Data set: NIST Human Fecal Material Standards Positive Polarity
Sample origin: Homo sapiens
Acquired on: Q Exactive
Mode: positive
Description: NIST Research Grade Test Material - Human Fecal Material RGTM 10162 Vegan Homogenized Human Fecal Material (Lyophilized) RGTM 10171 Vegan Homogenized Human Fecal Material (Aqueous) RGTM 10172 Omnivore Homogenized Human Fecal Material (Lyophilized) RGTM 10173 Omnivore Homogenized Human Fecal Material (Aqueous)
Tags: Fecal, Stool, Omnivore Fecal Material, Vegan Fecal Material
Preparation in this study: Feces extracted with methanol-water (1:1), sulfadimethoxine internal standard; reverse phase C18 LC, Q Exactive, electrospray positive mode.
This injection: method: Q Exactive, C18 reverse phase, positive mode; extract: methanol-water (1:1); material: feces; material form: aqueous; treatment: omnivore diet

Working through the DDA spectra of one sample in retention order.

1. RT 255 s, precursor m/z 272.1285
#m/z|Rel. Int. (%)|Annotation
272.128|87|C16H18NO3+ precursor
228.196|12|
211.169|4|
202.059|14|
201.055|100|C12H9O3+
175.148|7|
143.050|4|
135.044|34|C8H7O2+
115.054|4|C9H7+
109.101|4|C8H13+
98.060|8|C5H8NO+
95.086|8|C7H11+
90.977|5|
72.081|5|C4H10N+
-> Composition C16H18NO3+; not identified further.

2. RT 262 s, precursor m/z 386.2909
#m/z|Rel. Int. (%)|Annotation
317.248|32|
195.139|26|C12H19O2+
193.123|25|C12H17O2+
131.086|22|C10H11+
113.060|26|C6H9O2+
107.086|22|C8H11+
95.086|23|C7H11+
95.049|35|C6H7O+
93.070|23|C7H9+
91.054|24|C7H7+
83.086|22|C6H11+
81.070|41|C6H9+
81.034|100|C5H5O+
67.055|36|C5H7+
-> Likely formula C21H36O5 ([M+NH4]+, ion C21H40NO5+).

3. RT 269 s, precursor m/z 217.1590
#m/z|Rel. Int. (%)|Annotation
217.159|100|C15H21O+ precursor
157.101|30|C12H13+
131.086|58|C10H11+
129.070|51|C10H9+
121.102|28|C9H13+
119.086|44|C9H11+
117.070|38|C9H9+
105.070|51|C8H9+
93.070|38|C7H9+
91.054|41|C7H7+
81.070|50|C6H9+
80.948|26|
79.055|30|C6H7+
67.055|36|C5H7+
-> The ion is best explained as C15H21O+.

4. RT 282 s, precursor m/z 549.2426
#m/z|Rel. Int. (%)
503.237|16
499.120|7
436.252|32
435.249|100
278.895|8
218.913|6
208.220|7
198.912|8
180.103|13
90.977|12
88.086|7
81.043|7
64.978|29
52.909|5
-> No annotation.

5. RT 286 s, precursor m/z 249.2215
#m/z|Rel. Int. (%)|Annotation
249.222|64|C17H29O+ precursor
231.211|16|C17H27+
149.133|31|C11H17+
135.117|46|C10H15+
123.117|14|C9H15+
121.102|25|C9H13+
109.101|48|C8H13+
107.086|22|C8H11+
95.086|88|C7H11+
93.070|23|C7H9+
83.086|11|C6H11+
81.070|100|C6H9+
79.055|17|C6H7+
67.055|44|C5H7+
-> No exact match. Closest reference: FA 16:1 ([M+H-H2O]+ 237.2213), shifted by +12.0000 (+C). Ion formula C17H29O+. The formula is firmer than the structure.

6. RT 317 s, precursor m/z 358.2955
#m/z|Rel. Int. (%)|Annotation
340.285|32|C20H38NO3+
318.210|20|
317.207|99|
265.253|11|C18H33O+
247.243|11|C18H31+
243.211|12|C18H27+
135.117|15|C10H15+
121.101|18|C9H13+
97.101|11|C7H13+
95.086|15|C7H11+
83.086|10|C6H11+
81.070|21|C6H9+
76.040|100|C2H6NO2+
69.070|12|C5H9+
-> Composition C20H40NO4+; not identified further.

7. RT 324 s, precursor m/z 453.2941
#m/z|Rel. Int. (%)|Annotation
453.294|100|C22H42N2NaO6+ precursor
435.284|13|C22H40N2NaO5+
413.266|7|
366.262|25|C19H37NNaO4+
318.211|9|
317.207|65|
229.048|6|
155.011|44|
135.117|7|C10H15+
128.032|29|C3H7NNaO3+
107.086|9|C8H11+
98.984|14|
71.086|7|C5H11+
69.070|7|C5H9+
-> Likely formula C22H42N2O6 ([M+Na]+, ion C22H42N2NaO6+).
Chance of each structure for C22H42N2O6 [M+Na]+: 0.05 N-3-hydroxy-13-methyl-hexadecanoyl glycyl-serine, CC(C)CCCCCCCCCCCC(O)CC(=O)NCC(=O)NC(CO)C(=O)O; 0.04 CCCCCCCCCCCCCCCC(=O)NC(CO)C(=O)NC(CO)C(=O)O (in silico); 0.03 CCCC(C)CCCCCCCCCC(O)CC(=O)NCC(=O)NC(CO)C(=O)O; 0.88 other

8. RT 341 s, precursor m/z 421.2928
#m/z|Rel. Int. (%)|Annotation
421.293|100|C23H42NaO5+ precursor
363.287|3|C21H40NaO3+
362.275|5|
361.271|19|C21H38NaO3+
294.323|2|
165.091|2|C10H13O2+
149.096|2|C10H13O+
119.085|2|C9H11+
110.999|2|
95.086|2|C7H11+
91.889|3|
90.977|4|
80.948|2|
51.971|2|
-> Likely formula C23H42O5 ([M+Na]+, ion C23H42NaO5+).

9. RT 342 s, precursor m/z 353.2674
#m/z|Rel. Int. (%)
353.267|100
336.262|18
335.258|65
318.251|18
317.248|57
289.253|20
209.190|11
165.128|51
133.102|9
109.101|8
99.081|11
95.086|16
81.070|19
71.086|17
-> Unknown.

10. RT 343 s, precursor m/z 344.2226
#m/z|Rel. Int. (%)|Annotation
344.223|30|C21H30NO3+ precursor
326.269|15|
135.117|8|C10H15+
135.044|34|C8H7O2+
121.102|10|C9H13+
112.076|8|C6H10NO+
107.086|8|C8H11+
97.101|10|C7H13+
95.086|13|C7H11+
86.097|37|C5H12N+
83.086|14|C6H11+
81.070|13|C6H9+
76.040|100|C2H6NO2+
69.070|14|C5H9+
-> Likely formula C21H29NO3 ([M+H]+, ion C21H30NO3+). Class: Benzodioxoles.
Chance of each structure for C21H29NO3 [M+H]+: 0.30 Piperolein B, O=C(CCCCCCC=Cc1ccc2c(c1)OCO2)N1CCCCC1; 0.03 CC(CCCCC=Cc1ccc2c(c1)OCO2)C(=O)N1CCCCC1 (in silico); 0.67 other

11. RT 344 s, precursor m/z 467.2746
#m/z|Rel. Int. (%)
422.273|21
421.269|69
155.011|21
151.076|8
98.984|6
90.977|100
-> Unknown.

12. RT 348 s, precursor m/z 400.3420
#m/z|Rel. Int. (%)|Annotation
400.343|34|C23H46NO4+ precursor
341.270|8|C20H37O4+
333.240|9|
149.096|10|C10H13O+
144.102|3|
118.087|8|C5H12NO2+
95.086|4|C7H11+
86.032|5|
85.029|100|C4H5O2+
81.070|4|
72.081|5|C4H10N+
71.086|4|C5H11+
60.081|10|C3H10N+
57.070|5|C4H9+
-> Level 3: CAR 16:0 | C23H45NO4 | [M+H]+. Branching and the place of the chain on the backbone are not determined.

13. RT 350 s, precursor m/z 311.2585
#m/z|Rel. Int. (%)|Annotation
294.252|6|
293.248|28|
121.102|6|C9H13+
114.063|6|
113.060|100|C6H9O2+
109.101|10|C8H13+
95.086|17|C7H11+
95.049|19|C6H7O+
87.044|8|C4H7O2+
85.029|11|C4H5O2+
83.086|7|C6H11+
81.070|19|C6H9+
69.070|11|C5H9+
67.055|14|C5H7+
-> Level 3: related to the [M+H]+ ion of Chaulmoogric Acid, O=C(O)CCCCCCCCCCCCC1C=CCC1, with +CH2O (+30.0106 Da). So [M+H]+ of C19H34O3. Treat the relationship as a lead only.

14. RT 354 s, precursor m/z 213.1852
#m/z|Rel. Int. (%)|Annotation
195.175|32|C13H23O+
177.164|100|C13H21+
135.117|40|C10H15+
125.097|28|C8H13O+
121.102|57|
107.086|41|C8H11+
97.101|63|C7H13+
95.086|67|C7H11+
88.076|35|
83.086|78|C6H11+
81.070|58|C6H9+
69.070|94|C5H9+
57.070|53|C4H9+
55.055|42|C4H7+
-> Composition C13H25O2+; not identified further.
Chance of each structure: 0.04 13-Hydroxytridecanoic acid, O=C(O)CCCCCCCCCCCCO as [M+H-H2O]+; 0.04 delta-Tridecalactone, CCCCCCCCC1CCCC(=O)O1 as [M+H]+; 0.03 8-hydroxytridecanoic acid, CCCCCC(O)CCCCCCC(=O)O as [M+H-H2O]+; 0.89 other

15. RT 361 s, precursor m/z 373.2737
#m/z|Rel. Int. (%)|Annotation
355.263|57|C24H35O2+
337.253|31|C24H33O+
310.262|28|
309.258|100|C23H33+
215.180|46|C16H23+
133.102|23|C10H13+
121.102|20|C9H13+
109.102|23|C8H13+
107.086|49|C8H11+
95.086|30|C7H11+
93.070|29|C7H9+
90.977|97|
81.070|33|C6H9+
62.061|63|
-> Composition C24H37O3+; not identified further.

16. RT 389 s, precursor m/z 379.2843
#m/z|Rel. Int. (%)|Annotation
135.117|26|C10H15+
121.101|36|C9H13+
113.060|100|C6H9O2+
109.101|19|C8H13+
107.049|22|C7H7O+
95.086|42|C7H11+
95.049|100|C6H7O+
93.070|26|C7H9+
87.044|26|C4H7O2+
81.070|50|C6H9+
81.034|65|C5H5O+
79.054|21|C6H7+
69.070|21|C5H9+
67.055|51|C5H7+
-> Tentative composition C23H39O4+.

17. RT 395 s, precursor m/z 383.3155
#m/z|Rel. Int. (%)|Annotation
149.133|21|C11H17+
135.117|35|C10H15+
133.102|25|C10H13+
123.117|23|C9H15+
121.102|48|C9H13+
109.101|44|C8H13+
107.086|35|C8H11+
95.086|100|C7H11+
93.070|36|C7H9+
83.086|19|C6H11+
81.070|96|C6H9+
79.054|26|C6H7+
69.070|24|C5H9+
67.055|62|C5H7+
-> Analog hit: Avocadyne Acetate | C#CCCCCCCCCCCCC(O)CC(O)COC(C)=O | [M+H]+ | delta +56.0626 | +C4H8. So [M+H]+ of C23H42O4. Suggests C4H8 more (longer chain). The link is tentative.

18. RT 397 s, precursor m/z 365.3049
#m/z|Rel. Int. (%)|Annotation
325.212|58|
305.246|20|
135.117|32|C10H15+
123.117|25|C9H15+
121.102|59|C9H13+
109.102|37|C8H13+
107.086|38|C8H11+
95.086|100|C7H11+
93.070|45|C7H9+
83.086|31|C6H11+
81.070|79|C6H9+
79.055|24|C6H7+
69.070|31|C5H9+
67.055|61|C5H7+
-> Composition C23H41O3+; not identified further.

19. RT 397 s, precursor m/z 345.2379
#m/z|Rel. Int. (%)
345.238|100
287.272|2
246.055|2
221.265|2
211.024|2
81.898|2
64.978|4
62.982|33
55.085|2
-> No confident match or formula.

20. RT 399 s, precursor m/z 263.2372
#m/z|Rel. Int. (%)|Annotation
263.237|100|C18H31O+ precursor
245.227|58|C18H29+
207.125|24|
144.048|26|
135.117|23|C10H15+
133.102|24|C10H13+
123.117|30|C9H15+
122.072|76|
109.101|52|C8H13+
95.086|79|C7H11+
93.070|26|C7H9+
81.070|89|C6H9+
67.055|43|C5H7+
59.061|47|
-> Composition C18H31O+; not identified further.

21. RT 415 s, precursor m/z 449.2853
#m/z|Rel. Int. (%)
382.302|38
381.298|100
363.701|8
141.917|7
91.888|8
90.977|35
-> No annotation.

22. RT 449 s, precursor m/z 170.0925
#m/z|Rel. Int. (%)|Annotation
170.093|9|C7H12N3O2+ precursor
154.134|17|
126.103|10|C6H12N3+
125.071|10|C6H9N2O+
124.087|100|C6H10N3+
113.108|19|
111.092|33|C6H11N2+
100.087|11|C4H10N3+
98.071|24|C4H8N3+
97.076|10|C5H9N2+
89.071|9|C3H9N2O+
85.076|11|C4H9N2+
83.061|21|C4H7N2+
59.061|47|C2H7N2+
-> Composition C7H12N3O2+; not identified further.
